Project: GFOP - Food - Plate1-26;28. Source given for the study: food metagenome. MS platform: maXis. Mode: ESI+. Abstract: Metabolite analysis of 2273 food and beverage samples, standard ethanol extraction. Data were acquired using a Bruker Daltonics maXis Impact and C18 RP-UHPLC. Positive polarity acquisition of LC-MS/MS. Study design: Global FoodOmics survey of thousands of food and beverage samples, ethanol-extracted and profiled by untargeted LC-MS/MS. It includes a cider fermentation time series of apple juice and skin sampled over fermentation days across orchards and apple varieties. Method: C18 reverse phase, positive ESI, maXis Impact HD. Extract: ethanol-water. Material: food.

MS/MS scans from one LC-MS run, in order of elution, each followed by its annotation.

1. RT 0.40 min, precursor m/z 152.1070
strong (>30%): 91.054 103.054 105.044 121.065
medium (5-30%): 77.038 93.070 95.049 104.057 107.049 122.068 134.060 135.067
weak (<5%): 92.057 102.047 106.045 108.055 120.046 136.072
[M+H]+, C9H13NO, CNCCc1ccc(O)cc1, N-Methyltyramine [level 2] No standard was run, so an isomer is possible. (Benzene and substituted derivatives).
Peaks: 77.038 C6H5+ phenyl; 91.054 C7H7+ benzyl/tropylium; 93.070 C7H9+; 95.049 C6H7O+ (*c1ccc(O)cc1); 103.054 C8H7+; 121.065 C8H9O+

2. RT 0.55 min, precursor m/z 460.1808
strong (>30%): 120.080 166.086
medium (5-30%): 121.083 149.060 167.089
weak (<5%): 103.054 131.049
Composition C20H30NO11+; not identified further. Class: Carboxylic acids and derivatives. Estimated probability 1.00.
Peaks: 120.080 C8H10N+; 131.049 C9H7O+; 149.060 C9H9O2+; 166.086 C9H12NO2+

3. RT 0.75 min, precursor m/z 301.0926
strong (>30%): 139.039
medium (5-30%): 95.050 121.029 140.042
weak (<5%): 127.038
Ion C13H17O8+, likely [M+H]+ of C13H16O8; structure open. Class: Organooxygen compounds. Estimated probability 0.98.
Peaks: 95.050 C6H7O+; 121.029 C7H5O2+; 139.039 C7H7O3+
Possible structures for C13H16O8 [M+H]+ (probability): Benzoic acid + 1O, O-Hex, O=C(O)c1ccc(OC2OC(CO)C(O)C(O)C2O)cc1, p=0.10; 1-(4-Hydroxybenzoyl)glucose, O=C(OC1OC(CO)C(O)C(O)C1O)c1ccc(O)cc1, p=0.09; something else, p=0.81

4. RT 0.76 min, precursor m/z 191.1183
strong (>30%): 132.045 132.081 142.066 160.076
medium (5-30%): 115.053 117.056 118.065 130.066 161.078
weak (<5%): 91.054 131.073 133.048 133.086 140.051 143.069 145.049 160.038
Ion C11H15N2O+, likely [M+H]+ of C11H14N2O; structure open. Estimated probability 0.99.
Peaks: 115.053 C9H7+; 118.065 C8H8N+; 132.045 C8H6NO+; 132.081 C9H10N+; 142.066 C10H8N+; 160.076 C10H10NO+
Possible structures for C11H14N2O [M+H]+ (probability): 2-HO-NMT, CNCCC1C(=O)Nc2ccccc21, p=0.18; alline, CN1CCC2(O)c3ccccc3NC12, p=0.07; something else, p=0.75

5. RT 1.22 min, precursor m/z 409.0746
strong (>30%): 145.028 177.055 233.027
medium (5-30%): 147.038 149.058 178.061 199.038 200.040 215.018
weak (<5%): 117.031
[M+Na]+ of C16H18O11: O-Feruloylgalactaric acid, COc1cc(C=CC(=O)OC(C(=O)O)C(O)C(O)C(O)C(=O)O)ccc1O, or an isomer much like it. Class: Organooxygen compounds. Estimated probability 0.98.
Peaks: 117.031 C6H6NaO+; 145.028 C9H5O2+; 149.058 C7H10NaO2+; 177.055 C10H9O3+; 199.038 C12H7O3+; 215.018 C8H7O7+; 233.027 C6H10NaO8+
Possible structures for C16H18O11 [M+Na]+ (probability): O-Feruloylgalactaric acid, COc1cc(C=CC(=O)OC(C(=O)O)C(O)C(O)C(O)C(=O)O)ccc1O, p=0.43; something else, p=0.57

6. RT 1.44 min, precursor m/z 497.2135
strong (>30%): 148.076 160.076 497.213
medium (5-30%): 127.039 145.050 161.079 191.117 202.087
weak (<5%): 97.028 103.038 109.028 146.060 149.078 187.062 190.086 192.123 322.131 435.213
Ion C23H33N2O10+, likely [M+H]+ of C23H32N2O10; structure open. Class: Saccharolipids. Estimated probability 0.98.
Peaks: 127.039 C6H7O3+; 145.050 C6H9O4+; 148.076 C9H10NO+; 160.076 C10H10NO+; 190.086 C11H12NO2+; 191.117 C11H15N2O+; 202.087 C12H12NO2+; 497.213 C23H33N2O10+ precursor
Possible structures for C23H32N2O10 [M+H]+ (probability): CNCCc1c[nH]c2ccc(OC3OC(COC(=O)CC(C)(O)CC(=O)O)C(O)C(O)C3O)cc12 (in silico), p=0.18; something else, p=0.82

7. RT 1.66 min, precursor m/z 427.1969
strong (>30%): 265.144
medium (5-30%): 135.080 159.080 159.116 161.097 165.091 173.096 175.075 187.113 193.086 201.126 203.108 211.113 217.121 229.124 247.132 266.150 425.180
Ion C21H31O9+, likely [M+H]+ of C21H30O9; structure open. Estimated probability 0.92.
Peaks: 135.080 C9H11O+; 159.080 C11H11O+; 159.116 C12H15+; 161.097 C11H13O+; 165.091 C10H13O2+; 173.096 C12H13O+; 175.075 C11H11O2+; 187.113 C13H15O+; 193.086 C11H13O3+; 217.121 C14H17O2+; 265.144 C15H21O4+

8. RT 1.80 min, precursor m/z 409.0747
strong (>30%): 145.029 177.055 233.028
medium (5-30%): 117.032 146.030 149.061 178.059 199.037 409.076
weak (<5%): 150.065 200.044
[M+Na]+ of C16H18O11: O-Feruloylgalactaric acid, COc1cc(C=CC(=O)OC(C(=O)O)C(O)C(O)C(O)C(=O)O)ccc1O, or an isomer much like it. Class: Organooxygen compounds. Estimated probability 0.98.
Peaks: 117.032 C8H5O+; 145.029 C9H5O2+; 149.061 C9H9O2+; 177.055 C10H9O3+; 199.037 C10H8NaO3+; 409.076 C16H18NaO11+ precursor
Possible structures for C16H18O11 [M+Na]+ (probability): O-Feruloylgalactaric acid, COc1cc(C=CC(=O)OC(C(=O)O)C(O)C(O)C(O)C(=O)O)ccc1O, p=0.43; something else, p=0.57

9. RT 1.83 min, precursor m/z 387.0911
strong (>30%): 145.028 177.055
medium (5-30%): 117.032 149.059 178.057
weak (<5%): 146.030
Ion C16H19O11+, likely [M+H]+ of C16H18O11; structure open. Estimated probability 0.98.
Peaks: 145.028 C9H5O2+; 149.059 C9H9O2+; 177.055 C10H9O3+
Possible structures for C16H18O11 [M+H]+ (probability): O-Feruloylgalactaric acid, COc1cc(C=CC(=O)OC(C(=O)O)C(O)C(O)C(O)C(=O)O)ccc1O, p=0.30; something else, p=0.70

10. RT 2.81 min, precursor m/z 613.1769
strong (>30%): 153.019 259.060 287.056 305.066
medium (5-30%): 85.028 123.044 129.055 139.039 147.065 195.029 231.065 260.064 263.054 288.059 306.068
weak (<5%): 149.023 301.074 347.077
Level 3: related to the [M+H]+ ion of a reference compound, CC1OC(OCC2OC(Oc3cc(O)cc4c3C(=O)C(O)(Cc3ccc(O)cc3)O4)C(O)C(O)C2O)C(O)C(O)C1O, with +O (+15.9949 Da). Ion C27H33O16+, neutral C27H32O16. The formula is firmer than the structure.
Peaks: 85.028 C4H5O2+; 123.044 C7H7O2+; 129.055 C6H9O3+; 147.065 C6H11O4+; 149.023 C8H5O3+; 153.019 C7H5O4+; 231.065 C13H11O4+; 259.060 C14H11O5+; 287.056 C15H11O6+; 305.066 C15H13O7+

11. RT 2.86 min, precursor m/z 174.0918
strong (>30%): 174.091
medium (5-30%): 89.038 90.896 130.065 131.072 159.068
Ion C11H12NO+, likely [M+H]+ of C11H11NO; structure open. Class: Quinolines and derivatives. Estimated probability 0.91.
Peaks: 89.038 C7H5+; 130.065 C9H8N+; 131.072 C9H9N+•; 159.068 C10H9NO+•; 174.091 C11H12NO+ precursor
Possible structures for C11H11NO [M+H]+ (probability): 8-Methoxy-2-methylquinoline, COc1cccc2ccc(C)nc12, p=0.22; 6-Methoxyquinaldine, COc1ccc2nc(C)ccc2c1, p=0.04; something else, p=0.74

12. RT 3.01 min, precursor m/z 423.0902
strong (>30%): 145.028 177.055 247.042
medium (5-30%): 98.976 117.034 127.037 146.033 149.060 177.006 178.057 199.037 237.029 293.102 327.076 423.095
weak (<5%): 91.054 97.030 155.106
Ion C17H20NaO11+, likely [M+Na]+ of C17H20O11; structure open. Estimated probability 0.92.
Peaks: 91.054 C7H7+; 117.034 C8H5O+; 127.037 C4H8NaO3+; 145.028 C9H5O2+; 149.060 C9H9O2+; 155.106 C9H15O2+; 177.055 C10H9O3+; 199.037 C10H8NaO3+; 247.042 C7H12NaO8+; 293.102 C15H17O6+
Possible structures for C17H20O11 [M+Na]+ (probability): COc1cc(C=CC(=O)OC(C(=O)O)C(O)C(OC)C(O)C(=O)O)ccc1O, p=0.13; something else, p=0.87

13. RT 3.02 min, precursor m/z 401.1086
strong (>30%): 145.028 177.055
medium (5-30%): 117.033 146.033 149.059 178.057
Ion C17H21O11+, likely [M+H]+ of C17H20O11; structure open. Estimated probability 0.96.
Peaks: 117.033 C8H5O+; 145.028 C9H5O2+; 149.059 C9H9O2+; 177.055 C10H9O3+

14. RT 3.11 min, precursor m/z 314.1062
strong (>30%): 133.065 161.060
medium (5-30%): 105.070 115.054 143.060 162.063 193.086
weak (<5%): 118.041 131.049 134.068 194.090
Composition C14H20NO5S+; not identified further. Estimated probability 0.99.
Peaks: 105.070 C8H9+; 115.054 C9H7+; 133.065 C9H9O+; 161.060 C10H9O2+; 193.086 C11H13O3+

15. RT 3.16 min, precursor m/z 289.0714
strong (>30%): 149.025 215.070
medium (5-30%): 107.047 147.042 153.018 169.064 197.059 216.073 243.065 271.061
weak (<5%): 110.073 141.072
Composition C15H13O6+; not identified further. Estimated probability 1.00.
Peaks: 153.018 C7H5O4+; 169.064 C12H9O+; 197.059 C13H9O2+; 215.070 C13H11O3+; 243.065 C14H11O4+; 271.061 C15H11O5+

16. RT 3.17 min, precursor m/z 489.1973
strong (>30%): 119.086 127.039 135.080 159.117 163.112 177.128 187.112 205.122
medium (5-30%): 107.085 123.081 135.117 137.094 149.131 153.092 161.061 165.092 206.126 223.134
Composition C22H33O12+; not identified further. Estimated probability 0.99.
Peaks: 107.085 C8H11+; 119.086 C9H11+; 123.081 C8H11O+; 127.039 C6H7O3+; 135.080 C9H11O+; 135.117 C10H15+; 153.092 C9H13O2+; 159.117 C12H15+; 163.112 C11H15O+; 177.128 C12H17O+; 187.112 C13H15O+; 205.122 C13H17O2+; 223.134 C13H19O3+

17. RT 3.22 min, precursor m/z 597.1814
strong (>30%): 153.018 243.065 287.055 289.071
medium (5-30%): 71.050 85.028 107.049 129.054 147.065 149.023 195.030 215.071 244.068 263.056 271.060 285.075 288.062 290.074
Ion C27H33O15+, likely [M+H]+ of C27H32O15; structure open. Class: Flavonoids. Estimated probability 0.98.
Peaks: 71.050 C4H7O+; 85.028 C4H5O2+; 107.049 C7H7O+; 129.054 C6H9O3+; 147.065 C6H11O4+; 149.023 C8H5O3+; 153.018 C7H5O4+; 243.065 C14H11O4+; 271.060 C15H11O5+; 287.055 C15H11O6+; 289.071 C15H13O6+

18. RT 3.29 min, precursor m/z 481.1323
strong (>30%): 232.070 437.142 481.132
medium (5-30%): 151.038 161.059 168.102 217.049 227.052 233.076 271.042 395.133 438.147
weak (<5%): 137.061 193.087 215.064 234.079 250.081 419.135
Ion C20H26NaO12+, likely [M+Na]+ of C20H26O12; structure open. Class: Organooxygen compounds. Estimated probability 0.94.
Peaks: 151.038 C8H7O3+; 161.059 C10H9O2+; 193.087 C11H13O3+; 217.049 C12H9O4+; 227.052 C8H12NaO6+; 232.070 C11H13NaO4+•; 271.042 C9H12NaO8+; 395.133 C19H23O9+; 437.142 C19H26NaO10+; 481.132 C20H26NaO12+ precursor
Possible structures for C20H26O12 [M+Na]+ (probability): COc1cc(C=CCO)cc(OC)c1OC1OC(COC(=O)CC(=O)O)C(O)C(O)C1O (in silico), p=0.20; something else, p=0.80

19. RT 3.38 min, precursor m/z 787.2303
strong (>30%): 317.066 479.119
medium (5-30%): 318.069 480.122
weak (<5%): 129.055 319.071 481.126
Composition C34H43O21+; not identified further. Class: Flavonoids. Estimated probability 1.00.
Peaks: 317.066 C16H13O7+; 479.119 C22H23O12+
Possible structures (probability): COc1cc(-c2oc3cc(OC4OC(COC5OC(C)C(O)C(O)C5O)C(O)C(O)C4O)cc(O)c3c(=O)c2OC2OC(CO)C(O)C(O)C2O)ccc1O as [M+H]+, p=0.12; COc1cc(-c2oc3cc(OC4OC(CO)C(O)C(O)C4O)cc(O)c3c(=O)c2OC2OC(COC3OC(C)C(O)C(O)C3O)C(O)C(O)C2O)ccc1O as [M+H]+, p=0.08; COc1ccc(-c2oc3cc(OC4OC(CO)C(O)C(O)C4O)cc(O)c3c(=O)c2OC2OC(COC3OC(C)C(O)C(O)C3O)C(O)C(O)C2O)cc1O as [M+H]+, p=0.07; COc1cc(-c2[o+]c3cc(O)cc(OC4OC(CO)C(O)C(O)C4O)c3cc2OC2OC(COC3OC(C)C(O)C(O)C3O)C(O)C(O)C2O)cc(O)c1O as [M]+, p=0.07; something else, p=0.66

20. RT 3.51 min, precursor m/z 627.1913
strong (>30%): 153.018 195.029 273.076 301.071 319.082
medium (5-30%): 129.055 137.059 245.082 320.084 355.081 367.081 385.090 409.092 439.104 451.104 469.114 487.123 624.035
Ion C28H35O16+, likely [M+H]+ of C28H34O16; structure open. Class: Flavonoids. Estimated probability 0.96.
Peaks: 129.055 C6H9O3+; 137.059 C8H9O2+; 153.018 C7H5O4+; 195.029 C9H7O5+; 245.082 C14H13O4+; 273.076 C15H13O5+; 301.071 C16H13O6+; 319.082 C16H15O7+; 355.081 C19H15O7+
Possible structures for C28H34O16 [M+H]+ (probability): COc1ccc(C2Oc3cc(OC4OC(CO)C(O)C(O)C4OC4OC(C)C(O)C(O)C4O)cc(O)c3C(=O)C2O)cc1O, p=0.07; COc1cc(C2Oc3cc(O)cc(O)c3C(=O)C2OC2OC(COC3OC(C)C(O)C(O)C3O)C(O)C(O)C2O)ccc1O, p=0.04; something else, p=0.89

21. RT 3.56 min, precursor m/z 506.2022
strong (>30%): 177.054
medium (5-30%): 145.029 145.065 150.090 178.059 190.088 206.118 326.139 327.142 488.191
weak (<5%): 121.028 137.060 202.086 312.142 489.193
Ion C25H32NO10+, likely [M+H]+ of C25H31NO10; structure open. Class: Fatty Acyls. Estimated probability 0.97.
Peaks: 145.029 C9H5O2+; 145.065 C10H9O+; 177.054 C10H9O3+; 206.118 C12H16NO2+; 326.139 C19H20NO4+; 488.191 C25H30NO9+

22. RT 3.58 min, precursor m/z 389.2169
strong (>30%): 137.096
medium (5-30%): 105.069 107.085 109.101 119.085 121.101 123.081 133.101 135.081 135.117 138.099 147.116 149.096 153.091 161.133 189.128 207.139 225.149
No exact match. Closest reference: 2-Cyclohexen-1-one, 4-[(1E)-3-(beta-D-glucopyranosyloxy)-4-hydroxy-1-buten-1-yl]-3,5,5-trimethyl-, (4R)-, CC1=C(C=CC(CO)OC2OC(CO)C(O)C(O)C2O)C(C)(C)CC(=O)C1 ([M+H]+ 387.2013), shifted by +2.0157 (+H2). So [M+H]+ of C19H32O8. The formula is firmer than the structure.
Peaks: 105.069 C8H9+; 107.085 C8H11+; 109.101 C8H13+; 119.085 C9H11+; 121.101 C9H13+; 123.081 C8H11O+; 133.101 C10H13+; 135.081 C9H11O+; 135.117 C10H15+; 137.096 C9H13O+; 147.116 C11H15+; 149.096 C10H13O+; 153.091 C9H13O2+; 161.133 C12H17+; 189.128 C13H17O+; 207.139 C13H19O2+; 225.149 C13H21O3+

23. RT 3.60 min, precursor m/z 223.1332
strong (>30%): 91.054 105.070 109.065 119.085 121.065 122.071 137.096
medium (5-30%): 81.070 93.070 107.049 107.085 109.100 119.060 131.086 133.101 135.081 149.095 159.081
Composition C13H19O3+; not identified further. Estimated probability 0.99.
Peaks: 81.070 C6H9+; 91.054 C7H7+; 93.070 C7H9+; 105.070 C8H9+; 107.049 C7H7O+; 107.085 C8H11+; 109.065 C7H9O+; 119.085 C9H11+; 121.065 C8H9O+; 131.086 C10H11+; 133.101 C10H13+; 135.081 C9H11O+; 137.096 C9H13O+; 149.095 C10H13O+; 159.081 C11H11O+

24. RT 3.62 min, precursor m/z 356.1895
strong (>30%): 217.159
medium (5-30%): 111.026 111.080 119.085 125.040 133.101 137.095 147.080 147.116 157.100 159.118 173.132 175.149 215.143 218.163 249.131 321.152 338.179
Composition C18H30NO4S+; not identified further. Estimated probability 0.93.
Peaks: 111.026 C6H7S+; 111.080 C7H11O+; 119.085 C9H11+; 133.101 C10H13+; 137.095 C9H13O+; 147.080 C10H11O+; 147.116 C11H15+; 159.118 C12H15+; 173.132 C13H17+; 215.143 C15H19O+; 217.159 C15H21O+; 249.131 C15H21OS+; 321.152 C18H25O3S+; 338.179 C18H28NO3S+

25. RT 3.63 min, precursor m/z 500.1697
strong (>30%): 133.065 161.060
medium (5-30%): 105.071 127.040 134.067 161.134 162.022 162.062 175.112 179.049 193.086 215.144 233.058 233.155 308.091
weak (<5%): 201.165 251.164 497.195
Ion C21H30N3O9S+, likely [M+H]+ of C21H29N3O9S; structure open. Estimated probability 0.95.
Peaks: 133.065 C9H9O+; 161.060 C10H9O2+; 162.022 C5H8NO3S+; 175.112 C12H15O+; 193.086 C11H13O3+; 215.144 C15H19O+
Possible structures for C21H29N3O9S [M+H]+ (probability): S-sinapylglutathione, COc1cc(C=CCSCC(NC(=O)CCC(N)C(=O)O)C(=O)NCC(=O)O)cc(OC)c1O, p=0.43; sinapyl-glutathione, COc1cc(C=CCNC(CCC(=O)NC(CS)C(=O)NCC(=O)O)C(=O)O)cc(OC)c1O, p=0.06; something else, p=0.51

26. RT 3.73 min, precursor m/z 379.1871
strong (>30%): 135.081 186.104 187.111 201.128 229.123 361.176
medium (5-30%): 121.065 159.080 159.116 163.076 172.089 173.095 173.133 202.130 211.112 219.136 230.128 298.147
Ion C19H27N2O6+, likely [M+H]+ of C19H26N2O6; structure open. Estimated probability 0.92.
Peaks: 121.065 C8H9O+; 135.081 C9H11O+; 159.080 C11H11O+; 159.116 C12H15+; 163.076 C10H11O2+; 172.089 C12H12O+•; 186.104 C13H14O+•; 187.111 C13H15O+; 201.128 C14H17O+; 211.112 C15H15O+; 229.123 C15H17O2+; 361.176 C19H25N2O5+
Possible structures for C19H26N2O6 [M+H]+ (probability): CC(C=CC1(O)C(C)=CC(=O)CC1(C)C)=CC(=O)NC(CC(N)=O)C(=O)O, p=0.41; something else, p=0.59

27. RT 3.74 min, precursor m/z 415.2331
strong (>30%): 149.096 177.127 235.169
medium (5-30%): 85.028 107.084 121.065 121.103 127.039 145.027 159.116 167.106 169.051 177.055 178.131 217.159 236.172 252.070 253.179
Ion C21H35O8+, likely [M+H]+ of C21H34O8; structure open. Class: Prenol lipids. Estimated probability 0.94.
Peaks: 85.028 C4H5O2+; 121.065 C8H9O+; 127.039 C6H7O3+; 149.096 C10H13O+; 159.116 C12H15+; 167.106 C10H15O2+; 177.055 C10H9O3+; 177.127 C12H17O+; 217.159 C15H21O+; 235.169 C15H23O2+; 253.179 C15H25O3+

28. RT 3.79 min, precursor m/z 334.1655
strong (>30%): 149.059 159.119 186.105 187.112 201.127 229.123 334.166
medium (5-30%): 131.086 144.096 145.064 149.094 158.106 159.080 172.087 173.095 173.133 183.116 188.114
Composition C18H24NO5+; not identified further. Class: Prenol lipids. Estimated probability 1.00.
Peaks: 131.086 C10H11+; 145.064 C10H9O+; 149.059 C9H9O2+; 159.080 C11H11O+; 172.087 C12H12O+•; 173.133 C13H17+; 183.116 C14H15+; 187.112 C13H15O+; 201.127 C14H17O+; 229.123 C15H17O2+; 334.166 C18H24NO5+ precursor

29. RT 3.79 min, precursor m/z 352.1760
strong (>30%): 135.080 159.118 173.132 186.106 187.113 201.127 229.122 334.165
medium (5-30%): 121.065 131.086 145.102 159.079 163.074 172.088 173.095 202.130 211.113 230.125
Ion C18H26NO6+, likely [M+H]+ of C18H25NO6; structure open. Estimated probability 0.90.
Peaks: 121.065 C8H9O+; 131.086 C10H11+; 135.080 C9H11O+; 145.102 C11H13+; 163.074 C10H11O2+; 172.088 C12H12O+•; 173.132 C13H17+; 201.127 C14H17O+; 229.122 C15H17O2+; 334.165 C18H24NO5+
Possible structures for C18H25NO6 [M+H]+ (probability): CC(C=CC1(O)C(C)=CC(=O)CC1(C)C)=CC(=O)NC(CO)C(=O)O, p=0.40; something else, p=0.60
